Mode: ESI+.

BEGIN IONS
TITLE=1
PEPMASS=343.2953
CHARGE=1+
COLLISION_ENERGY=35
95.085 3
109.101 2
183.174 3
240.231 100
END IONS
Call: Ion formula C19H39N2O3+; adduct and structure open. RT = 3.3 min.
Peaks:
- 240.231: C15H30NO+

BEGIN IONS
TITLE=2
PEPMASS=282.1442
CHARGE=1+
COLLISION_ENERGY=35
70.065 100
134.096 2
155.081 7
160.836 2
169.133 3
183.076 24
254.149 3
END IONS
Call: Ion formula probably C13H20N3O4+. RT = 3.5 min.
Peaks:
- 70.065: C4H8N+
- 155.081: C7H11N2O2+
- 183.076: C8H11N2O3+ (loss of C5H9NO)

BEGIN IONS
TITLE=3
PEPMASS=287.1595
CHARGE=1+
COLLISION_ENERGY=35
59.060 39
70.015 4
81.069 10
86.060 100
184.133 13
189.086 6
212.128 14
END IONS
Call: Ion formula C13H23N2O5+; adduct and structure open. RT = 3.5 min.
Candidates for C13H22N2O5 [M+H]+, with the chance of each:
- CC(C)(C)CC(=O)N1CCOCC1C(=O)NCC(=O)O 20%
- something else 80%
Peaks:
- 59.060: C2H7N2+
- 81.069: C6H9+
- 86.060: C4H8NO+
- 184.133: C10H18NO2+
- 189.086: C7H13N2O4+ (loss of C6H10O)
- 212.128: C11H18NO3+ (loss of C2H5NO2)

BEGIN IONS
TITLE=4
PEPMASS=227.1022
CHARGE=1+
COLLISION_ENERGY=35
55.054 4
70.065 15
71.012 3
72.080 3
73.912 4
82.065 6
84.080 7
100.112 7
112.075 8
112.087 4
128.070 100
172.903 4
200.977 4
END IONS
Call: C10H15N2O4+; most likely C10H14N2O4 as [M+H]+. No structure assigned. Class: Carboxylic acids and derivatives. RT = 3.5 min.
Peaks:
- 55.054: C4H7+
- 70.065: C4H8N+
- 82.065: C5H8N+
- 84.080: C5H10N+
- 112.075: C6H10NO+
- 128.070: C6H10NO2+ (loss of C4H5NO2)

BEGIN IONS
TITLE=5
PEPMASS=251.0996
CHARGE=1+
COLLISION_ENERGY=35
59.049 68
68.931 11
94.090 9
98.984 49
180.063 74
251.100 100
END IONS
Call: C10H16N2NaO4+; most likely C10H16N2O4 as [M+Na]+. No structure assigned. This ion alone may not settle the call. RT = 3.6 min.
Peaks:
- 59.049: C3H7O+
- 180.063: C7H11NNaO3+ (loss of C3H5NO)
- 251.100: C10H16N2NaO4+ precursor

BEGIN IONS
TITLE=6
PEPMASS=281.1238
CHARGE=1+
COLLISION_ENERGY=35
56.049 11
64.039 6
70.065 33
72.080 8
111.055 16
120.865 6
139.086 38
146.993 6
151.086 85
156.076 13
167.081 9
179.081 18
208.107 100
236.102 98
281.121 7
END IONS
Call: C12H17N4O4+; most likely C12H16N4O4 as [M+H]+. No structure assigned. Class: Carboxylic acids and derivatives. RT = 3.6 min.
Candidates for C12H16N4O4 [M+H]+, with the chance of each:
- O=C1CN(C2CCC2N2CC(=O)NC(=O)C2)CC(=O)N1 13%
- something else 87%
Peaks:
- 56.049: C3H6N+
- 64.039: CH6NO2+
- 70.065: C4H8N+
- 72.080: C4H10N+
- 111.055: C5H7N2O+
- 139.086: C7H11N2O+
- 151.086: C8H11N2O+
- 156.076: C6H10N3O2+
- 167.081: C8H11N2O2+
- 179.081: C9H11N2O2+
- 208.107: C10H14N3O2+ (loss of C2H3NO2)
- 236.102: C11H14N3O3+ (loss of CH3NO)
- 281.121: C12H17N4O4+ precursor

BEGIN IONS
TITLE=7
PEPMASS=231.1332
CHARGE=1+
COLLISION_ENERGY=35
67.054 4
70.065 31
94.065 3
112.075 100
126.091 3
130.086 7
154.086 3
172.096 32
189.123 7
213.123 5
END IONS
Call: C10H19N2O4+; most likely C10H18N2O4 as [M+H]+. No structure assigned. RT = 3.7 min.
Peaks:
- 70.065: C4H8N+
- 112.075: C6H10NO+
- 130.086: C6H12NO2+
- 172.096: C8H14NO3+ (loss of C2H5NO)
- 189.123: C8H17N2O3+ (loss of C2H2O)
- 213.123: C10H17N2O3+ (loss of H2O)

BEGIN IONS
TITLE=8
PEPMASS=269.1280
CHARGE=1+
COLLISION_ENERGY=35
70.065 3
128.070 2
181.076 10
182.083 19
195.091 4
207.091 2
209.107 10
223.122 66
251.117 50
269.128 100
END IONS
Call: C16H17N2O2+; most likely C16H16N2O2 as [M+H]+. No structure assigned. RT = 3.7 min.
Candidates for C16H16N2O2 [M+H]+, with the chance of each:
- O=C(O)CCCCc1nccc2c1[nH]c1ccccc12 (in silico) 12%
- CC(CC(=O)O)Cc1nccc2c1[nH]c1ccccc12 (in silico) 6%
- something else 82%
Peaks:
- 181.076: C12H9N2+ (loss of C4H8O2)
- 182.083: C12H10N2+•
- 195.091: C13H11N2+ (loss of C3H6O2)
- 209.107: C14H13N2+ (loss of C2H4O2)
- 223.122: C15H15N2+ (loss of CH2O2)
- 251.117: C16H15N2O+ (loss of H2O)
- 269.128: C16H17N2O2+ precursor

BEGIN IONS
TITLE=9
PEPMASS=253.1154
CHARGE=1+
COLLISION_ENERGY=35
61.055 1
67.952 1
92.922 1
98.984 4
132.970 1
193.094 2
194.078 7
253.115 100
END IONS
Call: C10H18N2NaO4+; most likely C10H18N2O4 as [M+Na]+. No structure assigned. RT = 3.7 min.
Candidates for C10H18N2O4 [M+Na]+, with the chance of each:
- N,N'-Diacetyl-lysine, CC(=O)NCCCCC(NC(C)=O)C(=O)O 12%
- something else 88%
Peaks:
- 193.094: C8H14N2NaO2+ (loss of C2H4O2)
- 194.078: C8H13NNaO3+ (loss of C2H5NO)
- 253.115: C10H18N2NaO4+ precursor

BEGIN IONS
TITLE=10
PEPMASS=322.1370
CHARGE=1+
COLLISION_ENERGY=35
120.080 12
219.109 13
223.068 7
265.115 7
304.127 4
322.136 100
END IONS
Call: C13H21N3NaO5+; most likely C13H21N3O5 as [M+Na]+. No structure assigned. RT = 3.7 min.
Peaks:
- 120.080: C8H10N+
- 219.109: C10H16N2NaO2+
- 223.068: C8H12N2NaO4+ (loss of C5H9NO)
- 265.115: C11H18N2NaO4+ (loss of C2H3NO)
- 322.136: C13H21N3NaO5+ precursor

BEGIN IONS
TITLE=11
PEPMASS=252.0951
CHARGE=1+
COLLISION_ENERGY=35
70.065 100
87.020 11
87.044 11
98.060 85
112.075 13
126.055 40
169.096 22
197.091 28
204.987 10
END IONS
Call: Ion formula C9H15N3NaO4+; adduct and structure open. This ion alone may not settle the call. RT = 3.7 min.
Peaks:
- 70.065: C4H8N+
- 87.044: C4H7O2+
- 98.060: C5H8NO+
- 112.075: C6H10NO+
- 126.055: C6H8NO2+
- 169.096: C8H13N2O2+ (loss of CH2NNaO2)
- 197.091: C9H13N2O3+ (loss of H2NNaO)

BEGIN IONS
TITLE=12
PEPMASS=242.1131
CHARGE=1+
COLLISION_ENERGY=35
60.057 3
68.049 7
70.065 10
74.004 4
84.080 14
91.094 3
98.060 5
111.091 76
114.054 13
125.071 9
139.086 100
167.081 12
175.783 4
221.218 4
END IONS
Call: C10H16N3O4+; most likely C10H15N3O4 as [M+H]+. No structure assigned. RT = 3.7 min.
Peaks:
- 68.049: C4H6N+
- 70.065: C4H8N+
- 84.080: C5H10N+
- 98.060: C5H8NO+
- 111.091: C6H11N2+
- 114.054: C5H8NO2+
- 125.071: C6H9N2O+
- 139.086: C7H11N2O+
- 167.081: C8H11N2O2+ (loss of C2H5NO2)

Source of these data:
Source: Homo sapiens
Instrument: Obitrap ID-X Tribrid
Time: 790 days post-mortem
Decomposition stage: Skeletonised
Clinical group: deceased body donor
Method: HILIC, positive ESI, metabolomics
Material: tibial bone
Title: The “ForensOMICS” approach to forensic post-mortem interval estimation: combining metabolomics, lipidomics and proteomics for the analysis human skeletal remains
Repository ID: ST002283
